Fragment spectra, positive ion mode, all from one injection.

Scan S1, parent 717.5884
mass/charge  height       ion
125.0010     14
166.0635     4
184.0730     95           C5H15NO4P+
184.8542     4
198.0907     5            C13H12NO+
264.2677     8            C18H34N+
502.5022     3
685.5541     3
699.5710     4
703.5669     3
709.5925     6
717.5933     100          C40H82N2O6P+ (precursor)
-> Fragments are those of a sphingomyelin. Mass fits SM 35:1;O2, C40H81N2O6P, as [M+H]+. Elutes at 5.8 min.

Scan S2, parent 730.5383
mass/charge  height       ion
124.9996     2
184.0732     74           C5H15NO4P+
185.0745     4
601.5147     2
670.4343     2
671.4476     3
712.5637     2
730.5364     100          C40H77NO8P+ (precursor)
-> [M+H]+ of PC 32:2, C40H76NO8P (rule-based lipid annotation). Elutes at 5.9 min.

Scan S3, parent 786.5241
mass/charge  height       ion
184.0736     13
599.6245     2
601.5182     100          C39H69O4+
782.5696     3
786.5254     74           C42H77NO10P+ (precursor)
-> [M+H]+ of PS 36:3, C42H76NO10P (rule-based lipid annotation). Elutes at 5.9 min.

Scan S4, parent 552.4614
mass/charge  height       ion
95.0858      3
109.1036     2
161.1297     2
163.1481     3
243.2101     3
253.1803     3
255.1956     26           C15H27O3+
257.2096     13
257.2315     3
261.2185     4
262.2541     7            C18H32N+
263.2344     4
335.2588     11           C21H35O3+
337.2748     43           C21H37O3+
339.2980     6
504.4795     2
511.4142     3
515.7833     3
516.4756     6
517.4244     100          C33H57O4+ loss of H2O + NH3
534.4841     8
535.4354     24           C33H59O5+ loss of NH3
535.4720     3
552.4602     49           C33H62NO5+ (precursor)
-> [M+NH4]+ of DG 30:3, C33H58O5 (rule-based lipid annotation). Elutes at 6.0 min.

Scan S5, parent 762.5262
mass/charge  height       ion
164.0092     2
184.0733     5
577.5168     100          C37H69O4+
599.4984     3
621.4855     12           C34H70O7P+
719.4646     7
-> Level 3: PS 34:1 | C40H76NO10P | [M+H]+. Elutes at 6.0 min.

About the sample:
Species named by the depositors: Homo sapiens/Rattus norvegicus
This injection: method: QTOF positive mode
Study: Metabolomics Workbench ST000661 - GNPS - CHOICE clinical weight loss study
